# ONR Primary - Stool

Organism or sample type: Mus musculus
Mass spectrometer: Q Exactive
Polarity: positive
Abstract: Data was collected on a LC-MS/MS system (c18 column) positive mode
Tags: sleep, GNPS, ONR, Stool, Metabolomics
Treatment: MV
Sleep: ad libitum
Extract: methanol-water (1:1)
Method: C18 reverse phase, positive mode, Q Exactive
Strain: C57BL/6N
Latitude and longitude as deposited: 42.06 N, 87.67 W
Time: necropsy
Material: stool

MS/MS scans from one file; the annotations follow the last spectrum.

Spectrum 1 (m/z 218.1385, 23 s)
{"productMz": [200.128, 98.096, 86.096, 74.060, 201.131, 128.107, 85.028, 84.081, 174.102], "rel": [100, 20, 14, 8, 6, 5, 4, 4, 3], "ann": ["C10H18NO3+ (H2O lost)", "C6H12N+", "C5H12N+", "C3H8NO+", "", "C7H14NO+ (C3H6O3 lost)", "C4H5O2+", "", ""]}
Spectrum 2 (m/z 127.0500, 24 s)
{"productMz": [127.050, 110.024, 84.044, 109.040, 82.029, 82.065, 56.050, 54.034, 84.960, 81.034], "rel": [100, 32, 12, 8, 3, 2, 2, 1, 1, 1], "ann": ["C5H7N2O2+ precursor", "C5H4NO2+ (NH3 lost)", "C4H6NO+ (HNCO lost)", "C5H5N2O+ (H2O lost)", "C4H4NO+ (CH3NO lost)", "", "C3H6N+ (C2HNO2 lost)", "C3H4N+ (C2H3NO2 lost)", "", ""]}
Spectrum 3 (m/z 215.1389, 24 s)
{"productMz": [70.065, 116.070, 198.112, 72.081, 215.139, 84.081, 168.102, 86.096, 126.091, 100.076, 84.960, 152.071, 118.086, 97.028, 98.060, 170.081, 71.069, 138.091], "rel": [100, 46, 45, 36, 33, 14, 14, 11, 7, 5, 4, 4, 4, 4, 4, 3, 3, 3], "ann": ["C4H8N+", "C5H10NO2+ (C5H9NO lost)", "C10H16NO3+ (NH3 lost)", "C4H10N+", "C10H19N2O3+ precursor", "C5H10N+", "C9H14NO2+ (CH5NO lost)", "C5H12N+", "C7H12NO+ (C3H7NO2 lost)", "C5H10NO+", "", "", "", "", "", "", "", ""]}
Spectrum 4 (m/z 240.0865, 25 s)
{"productMz": [140.034, 240.087, 136.076, 72.081, 101.060, 84.081, 194.080, 55.055, 165.054, 182.081, 112.039, 222.076, 83.049, 70.065, 223.107, 141.038, 129.102, 193.097], "rel": [100, 34, 22, 19, 19, 11, 10, 10, 9, 8, 7, 6, 6, 5, 5, 5, 4, 4], "ann": ["C6H6NO3+", "C11H14NO5+ precursor", "C8H10NO+", "C4H10N+", "C5H9O2+", "C5H10N+", "C10H12NO3+ (CH2O2 lost)", "C4H7+", "C9H9O3+ (C2H5NO2 lost)", "C9H12NO3+ (C2H2O2 lost)", "C5H6NO2+", "C11H12NO4+ (H2O lost)", "C5H7O+", "C4H8N+", "", "", "", ""]}
Spectrum 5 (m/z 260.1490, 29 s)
{"productMz": [214.144, 86.096, 84.081, 242.138, 260.149, 145.073, 196.133, 87.031, 88.039, 147.112, 129.102, 140.107, 130.086, 98.096, 232.153, 128.107, 144.101, 84.044], "rel": [100, 67, 51, 50, 44, 39, 17, 14, 14, 13, 13, 11, 10, 9, 9, 8, 7, 7], "ann": ["C11H20NO3+ (CH2O2 lost)", "C5H12N+", "C5H10N+", "C12H20NO4+ (H2O lost)", "C12H22NO5+ precursor", "", "C11H18NO2+ (CH2O2 + H2O lost)", "", "C3H6NO2+", "", "", "C8H14NO+", "C6H12NO2+", "C6H12N+", "C11H22NO4+ (CO lost)", "C7H14NO+", "C7H14NO2+", "C4H6NO+"]}
Spectrum 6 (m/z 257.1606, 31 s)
{"productMz": [198.112, 257.160, 197.128, 70.065, 142.097, 116.071, 100.076, 160.108, 240.135, 84.081, 199.116, 221.092, 239.103], "rel": [100, 96, 43, 12, 12, 10, 10, 9, 6, 5, 4, 4, 3], "ann": ["C10H16NO3+ (CH5N3 lost)", "C11H21N4O3+ precursor", "C10H17N2O2+ (CH4N2O lost)", "C4H8N+", "C6H12N3O+", "C5H10NO2+", "C5H10NO+", "C6H14N3O2+ (C5H7NO lost)", "C11H18N3O3+ (NH3 lost)", "C5H10N+", "", "", ""]}
Spectrum 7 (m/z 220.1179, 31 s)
{"productMz": [90.055, 202.107, 220.118, 184.096, 116.034, 124.075, 86.096, 60.045, 132.102, 98.023, 72.045, 103.075, 85.065, 142.086, 173.128, 95.049, 69.070, 57.070], "rel": [100, 30, 25, 23, 15, 13, 13, 12, 10, 10, 10, 9, 9, 7, 7, 4, 4, 3], "ann": ["C3H8NO2+", "C9H16NO4+ (H2O lost)", "C9H18NO5+ precursor", "C9H14NO3+ (2 H2O lost)", "C4H6NO3+ from *C(=O)NCCC(=O)O", "C7H10NO+ (C2H8O4 lost)", "C5H12N+", "", "", "C4H4NO2+", "C3H6NO+", "C5H11O2+ from *C(O)C(C)(C)CO", "C5H9O+", "C7H12NO2+ (C2H6O3 lost)", "", "C6H7O+", "C5H9+", "C4H9+"]}
Spectrum 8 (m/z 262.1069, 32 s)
{"productMz": [262.106, 91.054, 156.081, 130.065, 216.101, 198.091, 120.081, 84.081, 86.096, 103.054, 216.123, 131.049, 108.044, 130.086, 107.049, 170.096, 244.096, 114.055], "rel": [100, 64, 63, 49, 47, 32, 29, 26, 22, 21, 18, 17, 12, 11, 11, 11, 11, 11], "ann": ["C14H16NO4+ precursor", "C7H7+", "C11H10N+", "C9H8N+", "C13H14NO2+ (CH2O2 lost)", "C13H12NO+ (CH2O2 + H2O lost)", "C8H10N+", "C5H10N+", "", "C8H7+", "", "C9H7O+", "C6H6NO+", "C6H12NO2+", "C7H7O+", "C12H12N+ (C2H4O4 lost)", "C14H14NO3+ (H2O lost)", "C5H8NO2+"]}
Spectrum 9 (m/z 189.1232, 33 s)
{"productMz": [86.096, 143.118, 132.102, 75.055, 142.122, 69.070], "rel": [100, 51, 43, 16, 5, 3], "ann": ["C5H12N+", "C7H15N2O+ (CH2O2 lost)", "C6H14NO2+ (C2H3NO lost)", "C2H7N2O+", "", ""]}
Spectrum 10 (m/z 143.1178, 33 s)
{"productMz": [86.096, 75.055, 69.070, 84.960, 103.054, 120.024, 143.117, 98.096, 126.037, 113.029], "rel": [100, 18, 16, 10, 9, 8, 5, 4, 4, 4], "ann": ["C5H12N+ (C2H3NO lost)", "C2H7N2O+ (C5H8 lost)", "C5H9+ (C2H6N2O lost)", "", "", "", "C7H15N2O+ precursor", "C6H12N+ (CH3NO lost)", "", ""]}
Spectrum 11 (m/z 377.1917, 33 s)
{"productMz": [293.149, 341.171, 216.123, 116.071, 150.091, 215.139, 359.181, 86.097, 198.112, 72.081, 84.081, 128.070, 70.065, 180.102, 323.160, 93.945, 110.070, 130.050], "rel": [100, 93, 82, 45, 37, 24, 22, 15, 14, 13, 11, 8, 8, 8, 8, 6, 6, 6], "ann": ["C15H21N2O4+ (CH8O4 lost)", "C16H25N2O6+ (2 H2O lost)", "C10H18NO4+", "C5H10NO2+", "C9H12NO+", "C10H19N2O3+", "C16H27N2O7+ (H2O lost)", "C5H12N+", "C10H16NO3+", "C4H10N+", "C5H10N+", "C6H10NO2+", "C4H8N+", "C10H14NO2+", "C16H23N2O5+ (3 H2O lost)", "", "", "C5H8NO3+"]}
Spectrum 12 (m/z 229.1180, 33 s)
{"productMz": [116.070, 212.091, 86.096, 70.065, 184.097, 212.126, 133.032, 166.086, 141.102, 146.092, 110.024, 84.081, 69.070, 114.091, 183.113, 182.118, 72.081, 154.050], "rel": [100, 95, 50, 46, 44, 43, 42, 39, 38, 33, 26, 25, 25, 19, 19, 16, 16, 15], "ann": ["C5H10NO2+", "C10H14NO4+ (NH3 lost)", "C5H12N+", "C4H8N+", "C9H14NO3+ (CH3NO lost)", "", "", "C9H12NO2+ (CH5NO2 lost)", "C7H13N2O+ (C3H4O3 lost)", "", "C5H4NO2+", "C5H10N+", "C5H9+", "C6H12NO+", "C9H15N2O2+ (CH2O2 lost)", "", "C4H10N+", "C7H8NO3+ (C3H9NO lost)"]}
Spectrum 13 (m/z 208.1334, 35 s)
{"productMz": [208.133, 108.080, 101.060, 149.059, 84.081, 55.055, 70.065, 83.049, 162.092, 162.055, 105.070, 131.049, 198.826, 195.801, 107.049, 56.082], "rel": [100, 56, 23, 19, 8, 7, 6, 5, 5, 5, 4, 3, 3, 3, 3, 3], "ann": ["C12H18NO2+ precursor", "C7H10N+", "C5H9O2+", "C9H9O2+ (C3H9N lost)", "C5H10N+", "C4H7+", "C4H8N+", "C5H7O+", "C10H12NO+ (C2H6O lost)", "", "C8H9+", "C9H7O+ (C3H11NO lost)", "", "", "C7H7O+", ""]}
Spectrum 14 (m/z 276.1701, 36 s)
{"productMz": [259.144, 276.170, 84.081, 175.087, 120.081, 231.149, 91.054, 129.102, 258.134, 112.076, 230.138, 130.065, 203.082, 86.096, 186.127, 260.147], "rel": [100, 58, 31, 24, 23, 20, 17, 12, 8, 8, 7, 7, 7, 6, 5, 5], "ann": ["C15H19N2O2+ (NH3 lost)", "C15H22N3O2+ precursor", "C5H10N+", "C10H11N2O+", "C8H10N+", "C14H19N2O+ (CH3NO lost)", "C7H7+", "C6H13N2O+", "", "C6H10NO+", "", "C9H8N+", "C11H11N2O2+ (C4H11N lost)", "C5H12N+", "C13H16N+ (C2H6N2O2 lost)", ""]}
Spectrum 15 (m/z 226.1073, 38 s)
{"productMz": [226.107, 180.065, 126.055, 152.070, 101.060, 84.081, 208.097, 55.055, 86.097, 84.045, 82.065, 209.128, 70.066, 178.086, 182.080, 81.103], "rel": [100, 77, 43, 34, 22, 14, 12, 9, 6, 6, 6, 3, 3, 3, 3, 3], "ann": ["C11H16NO4+ precursor", "C9H10NO3+ (C2H6O lost)", "C6H8NO2+", "C8H10NO2+ (C3H6O2 lost)", "C5H9O2+", "C5H10N+", "C11H14NO3+ (H2O lost)", "C4H7+", "C5H12N+", "C4H6NO+", "C5H8N+", "", "C4H8N+", "C10H12NO2+ (CH4O2 lost)", "C9H12NO3+ (C2H4O lost)", ""]}
Spectrum 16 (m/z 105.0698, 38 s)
{"productMz": [105.070, 79.054, 103.054, 95.049, 53.039, 80.058], "rel": [100, 25, 20, 3, 2, 1], "ann": ["C8H9+ precursor", "C6H7+ (C2H2 lost)", "", "", "C4H5+ (C4H4 lost)", ""]}
Spectrum 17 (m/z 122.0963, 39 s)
{"productMz": [105.070, 81.045, 97.007, 95.049, 72.937, 106.073, 116.966, 90.948, 122.096, 99.003, 62.929, 78.997, 103.054, 104.057], "rel": [100, 22, 13, 6, 6, 6, 5, 4, 4, 4, 3, 3, 3, 3], "ann": ["C8H9+ (NH3 lost)", "", "", "", "", "", "", "", "C8H12N+ precursor", "", "", "", "", ""]}
Spectrum 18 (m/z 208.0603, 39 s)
{"productMz": [162.055, 108.081, 84.081, 131.049, 208.060, 162.091, 149.059, 60.081, 190.050, 101.060, 106.986, 55.054, 59.034], "rel": [100, 27, 9, 9, 8, 6, 6, 5, 5, 5, 5, 4, 4], "ann": ["C9H8NO2+ (CH2O2 lost)", "C7H10N+ (C3O4 lost)", "", "C9H7O+ (CH3NO3 lost)", "C10H10NO4+ precursor", "", "C9H9O2+ (CHNO2 lost)", "", "C10H8NO3+ (H2O lost)", "", "", "", ""]}
Spectrum 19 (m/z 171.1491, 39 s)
{"productMz": [171.149, 89.071, 86.096, 72.045, 148.977, 143.118, 130.966, 107.950, 89.940, 72.081, 83.085, 141.969, 116.049, 70.065], "rel": [100, 97, 61, 54, 37, 14, 14, 12, 11, 10, 9, 8, 8, 6], "ann": ["C9H19N2O+ precursor", "C3H9N2O+ (C6H10 lost)", "C5H12N+ (C4H7NO lost)", "C3H6NO+ (C6H13N lost)", "", "C7H15N2O+ (C2H4 lost)", "", "", "", "C4H10N+ (C5H9NO lost)", "C6H11+ (C3H8N2O lost)", "", "", "C4H8N+"]}
Spectrum 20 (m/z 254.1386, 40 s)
{"productMz": [105.070, 140.034, 236.128, 254.137, 134.096, 84.081, 176.106, 110.071, 218.119, 140.069, 86.001, 70.065, 140.961, 66.887, 102.030, 52.916], "rel": [100, 95, 79, 33, 20, 10, 8, 6, 5, 5, 5, 5, 4, 4, 4, 4], "ann": ["C8H9+", "C6H6NO3+", "C13H18NO3+ (H2O lost)", "C13H20NO4+ precursor", "C9H12N+", "C5H10N+", "C11H14NO+ (C2H6O3 lost)", "", "", "", "", "C4H8N+", "", "", "", ""]}

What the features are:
1 (218.1385): The ion is C10H20NO4+.
2 (127.0500): Thymine, C5H6N2O2, [M+H]+, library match (level 2). SMILES Cc1cnc(O)nc1O. Compound class: Organoheterocyclic compounds / Diazines.
3 (215.1389): Ion C10H19N2O3+, likely [M+H]+ of C10H18N2O3; structure open. Likely class: Carboxylic acids and derivatives. Confidence 0.96.
Chance of each structure for C10H18N2O3 [M+H]+: 1-(5-aminopentanoyl)pyrrolidine-2-carboxylic acid, NCCCCC(=O)N1CCCC1C(=O)O (in silico): 0.19; none of these: 0.81
4 (240.0865): Ion C11H14NO5+, likely [M+H]+ of C11H13NO5; structure open. Likely class: Pyridines and derivatives. Confidence 0.95.
5 (260.1490): The ion is C12H22NO5+. Likely class: Carboxylic acids and derivatives.
6 (257.1606): Ion C11H21N4O3+, likely [M+H]+ of C11H20N4O3; structure open. Likely class: Carboxylic acids and derivatives. Confidence 0.97.
Chance of each structure for C11H20N4O3 [M+H]+: N=C(N)NCCCCC(=O)N1CCCC1C(=O)O (in silico): 0.20; none of these: 0.80
7 (220.1179): [M+H]+ of pantothenic acid (C9H17NO5); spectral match. CC(C)(CO)C(O)C(=O)NCCC(=O)O. Class: Organic oxygen compounds / Organooxygen compounds.
8 (262.1069): The ion is C14H16NO4+. Likely class: Carboxylic acids and derivatives. Confidence 0.99.
9 (189.1232): Ion C8H17N2O3+, likely [M+H]+ of C8H16N2O3; structure open. Likely class: Carboxylic acids and derivatives. Confidence 0.96.
Chance of each structure for C8H16N2O3 [M+H]+: Gly-Ile, CCC(C)C(NC(=O)CN)C(=O)O: 0.15; Gly-Leu, CC(C)CC(NC(=O)CN)C(=O)O: 0.12; none of these: 0.73
10 (143.1178): Ion C7H15N2O+, likely [M+H]+ of C7H14N2O; structure open. Likely class: Carboxylic acids and derivatives. Confidence 0.90.
11 (377.1917): Ion C16H29N2O8+, likely [M+H]+ of C16H28N2O8; structure open. Likely class: Carboxylic acids and derivatives.
Chance of each structure for C16H28N2O8 [M+H]+: CC(C)C(NCC(=O)C(O)C(O)C(O)CO)C(=O)N1CCCC1C(=O)O (in silico): 0.09; CC(C)C(NCC1(O)OC(CO)C(O)C1O)C(=O)N1CCCC1C(=O)O (in silico): 0.05; none of these: 0.86
12 (229.1180): Ion C10H17N2O4+, likely [M+H]+ of C10H16N2O4; structure open. Likely class: Carboxylic acids and derivatives.
Chance of each structure for C10H16N2O4 [M+H]+: CC(CC(N)=O)C(=O)N1CCCC1C(=O)O: 0.33; NC(=O)CCCC(=O)N1CCCC1C(=O)O (in silico): 0.03; none of these: 0.64
13 (208.1334): The ion is C12H18NO2+.
14 (276.1701): The ion is C15H22N3O2+. Likely class: Carboxylic acids and derivatives. Confidence 1.00.
Chance of each structure for C15H21N3O2 [M+H]+: 3-(4-aminobutyl)-6-benzylpiperazine-2,5-dione, NCCCCC1NC(=O)C(Cc2ccccc2)NC1=O: 0.41; none of these: 0.59
15 (226.1073): Ion C11H16NO4+, likely [M+H]+ of C11H15NO4; structure open.
16 (105.0698): The ion is C8H9+. Possibly formed in the source.
17 (122.0963): The ion is C8H12N+. Likely class: Benzene and substituted derivatives. Possibly formed in the source.
18 (208.0603): Ion C10H10NO4+, likely [M+H]+ of C10H9NO4; structure open. Confidence 0.92.
19 (171.1491): Ion C9H19N2O+, likely [M+H]+ of C9H18N2O; structure open. Confidence 0.95.
20 (254.1386): Ion C13H20NO4+, likely [M+H]+ of C13H19NO4; structure open.
